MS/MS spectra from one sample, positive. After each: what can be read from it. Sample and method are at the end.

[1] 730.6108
strong (20-50%): [81.0705 [C6H9+] / 109.1015 [C8H13+] / 133.1013 [C10H13+] / 147.1168 [C11H15+] / 159.1168 [C12H15+] / 161.1325 [C12H17+] / 385.3466]
very strong (>50%): [95.0860 [C7H11+] / 367.3358 / 369.3515]
Annotation: Composition C47H81NNaO3+; not identified further. This ion alone may not settle the call. (p = 0.95). Eluted at 11.9 min.

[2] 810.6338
strong (20-50%): [81.0704 [C6H9+] / 95.0859 [C7H11+] / 109.1015 [C8H13+] / 159.1169 [C12H15+] / 173.1173 [C9H17O3+]]
very strong (>50%): [59.0612 / 184.0733 / 367.3358 [C27H43+] / 399.3621 [C28H47O+] / 403.3126]
Annotation: Level 4: C47H89NO7P+. Eluted at 11.3 min.

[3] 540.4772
medium (5-20%): [121.1014 [C9H13+] / 172.1330 [C9H18NO2+]]
strong (20-50%): [81.0704 [C6H9+] / 95.0859 [C7H11+] / 109.1014 [C8H13+] / 135.1168 [C10H15+] / 147.1167 [C11H15+] / 161.1323 [C12H17+] / 540.4755 [C36H62NO2+ (precursor)]]
very strong (>50%): [369.3512 [C27H45+]]
Annotation: Likely formula C36H61NO2 ([M+H]+, ion C36H62NO2+). (p = 0.79). Eluted at 11.1 min.
Ranked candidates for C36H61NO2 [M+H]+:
- CC(C)CCCC(C)C1CCC2C3CC=C4CC(NCC5(CC(=O)O)CCCCC5)CCC4(C)C3CCC12C (in silico), p=0.09
- CC(C)CCCC(C)C1CCC2C3CC=C4CC(OC(=O)CC5(CN)CCCCC5)CCC4(C)C3CCC12C (in silico), p=0.06
- other, p=0.85

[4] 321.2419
strong (20-50%): [79.0549 [C6H7+] / 131.0857 [C10H11+]]
very strong (>50%): [67.0550 [C5H7+] / 69.0706 [C5H9+] / 81.0705 [C6H9+] / 93.0704 [C7H9+] / 95.0860 [C7H11+] / 107.0859 [C8H11+] / 303.2319 [C20H31O2+ (H2O lost)] / 321.2425 [C20H33O3+ (precursor)]]
Annotation: Composition C20H33O3+; not identified further. (p = 1.00). Eluted at 12.2 min.

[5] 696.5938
strong (20-50%): [59.0612 / 105.0702 [C8H9+] / 109.1015 [C8H13+] / 147.1167 [C11H15+]]
very strong (>50%): [81.0705 [C6H9+] / 95.0860 [C7H11+] / 100.1125 / 159.1167 [C12H15+] / 367.3358 [C27H43+] / 369.3510 [C27H45+]]
Annotation: Composition C45H78NO4+; not identified further. Class: Steroids and steroid derivatives. (p = 0.97). Eluted at 10.8 min.

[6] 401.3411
medium (5-20%): [59.0612 / 81.0705 [C6H9+] / 83.0861 [C6H11+] / 109.1015 [C8H13+] / 147.1168 [C11H15+] / 161.1328 [C12H17+] / 356.3384]
strong (20-50%): [95.0860 [C7H11+] / 401.3426 [C27H45O2+ (precursor)]]
very strong (>50%): [355.3357 [C26H43+ (CH2O2 lost)]]
Annotation: Likely formula C27H44O2 ([M+H]+, ion C27H45O2+). Class: Steroids and steroid derivatives. (p = 0.87). Eluted at 10.8 min.

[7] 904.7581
strong (20-50%): [69.0706 [C5H9+] / 79.0549 [C6H7+] / 83.0862 [C6H11+] / 107.0860 [C8H11+] / 109.1015 [C8H13+]]
very strong (>50%): [67.0550 [C5H7+] / 81.0705 [C6H9+] / 93.0704 [C7H9+] / 95.0861 [C7H11+] / 575.5042 [C37H67O4+]]
Annotation: Composition C55H102NO8+; not identified further. (p = 0.96). Eluted at 11.6 min.

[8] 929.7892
strong (20-50%): [69.0706 [C5H9+] / 93.0704 [C7H9+] / 109.1015 [C8H13+] / 159.1166 [C12H15+]]
very strong (>50%): [67.0550 [C5H7+] / 81.0705 [C6H9+] / 88.1126 [C5H14N+] / 95.0860 [C7H11+] / 367.3359 [C27H43+] / 399.3622]
Annotation: Composition C57H105N2O7+; not identified further. This ion alone may not settle the call. (p = 0.93). Eluted at 11.7 min.

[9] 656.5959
medium (5-20%): [81.0705 [C6H9+] / 95.0861 [C7H11+] / 105.0703 [C8H9+] / 109.1016 [C8H13+] / 133.1013 [C10H13+] / 145.1010 [C11H13+] / 368.3386]
strong (20-50%): [159.1168 [C12H15+] / 385.3459 [C27H45O+]]
very strong (>50%): [367.3356 [C27H43+]]
Annotation: Likely formula C43H74O3 ([M+NH4]+, ion C43H78NO3+). (p = 0.93). Eluted at 12.2 min.
Ranked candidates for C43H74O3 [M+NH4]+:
- CCCCCCC=CCCCCCCCC(=O)OC1CC(O)CC2=CCC3C4CCC(C(C)CCCC(C)C)C4(C)CCC3C21C, p=0.16
- CCCCCCC=CCCCCCCCC(=O)OC1CCC2(C)C3CCC4(C)C(C(C)CCCC(C)C)CCC4C3CC3OC32C1 (in silico), p=0.10
- other, p=0.74

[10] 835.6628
medium (5-20%): [59.0612 [C2H7N2+] / 88.1126 [C5H14N+] / 184.0732 / 777.5958]
strong (20-50%): [653.6042 / 776.5923 [C44H84NNaO6P+ (C3H9N lost)]]
very strong (>50%): [86.0970 [C5H12N+] / 146.9818 [C2H5NaO4P+] / 652.6000 / 835.6656 [C47H93N2NaO6P+ (precursor)]]
Annotation: Composition C47H93N2NaO6P+; not identified further. Class: Sphingolipids. (p = 0.99). Eluted at 10.9 min.

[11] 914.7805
strong (20-50%): [79.0549 [C6H7+] / 93.0704 [C7H9+] / 121.1013 [C9H13+] / 261.2209 [C18H29O+] / 597.4872 [C39H65O4+] / 880.7457]
very strong (>50%): [67.0549 [C5H7+] / 81.0705 [C6H9+] / 95.0860 [C7H11+] / 879.7422 [C57H99O6+ (H2O + NH3 lost)]]
Annotation: Composition C57H104NO7+; not identified further. Class: Glycerolipids. (p = 0.96). Eluted at 11.7 min.

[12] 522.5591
weak (<5%): [57.0707 [C4H9+] / 71.0862 [C5H11+] / 85.1017 [C6H13+] / 102.0918 [C5H12NO+] / 116.1070 [C6H14NO+] / 271.2818 / 284.3310 [C19H42N+] / 298.3110 [C19H40NO+]]
medium (5-20%): [270.2787 [C17H36NO+]]
very strong (>50%): [522.5605 [C35H72NO+ (precursor)]]
Annotation: Likely formula C35H71NO ([M+H]+, ion C35H72NO+). Class: Fatty Acyls. (p = 0.96). Eluted at 11.9 min.
Ranked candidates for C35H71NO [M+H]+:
- N-octadecylheptadecanamide, CCCCCCCCCCCCCCCCCCNC(=O)CCCCCCCCCCCCCCCC, p=0.21
- CCCCCCCCCCCCCCCCCCN(C)C(=O)CCCCCCCCCCCCCCC (in silico), p=0.07
- other, p=0.72

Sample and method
Species: Homo sapiens
Study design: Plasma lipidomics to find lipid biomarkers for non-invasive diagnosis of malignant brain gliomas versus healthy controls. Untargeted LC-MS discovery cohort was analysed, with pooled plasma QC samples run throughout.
Material: plasma
Extract: chloroform/methanol (2:1)
Dataset: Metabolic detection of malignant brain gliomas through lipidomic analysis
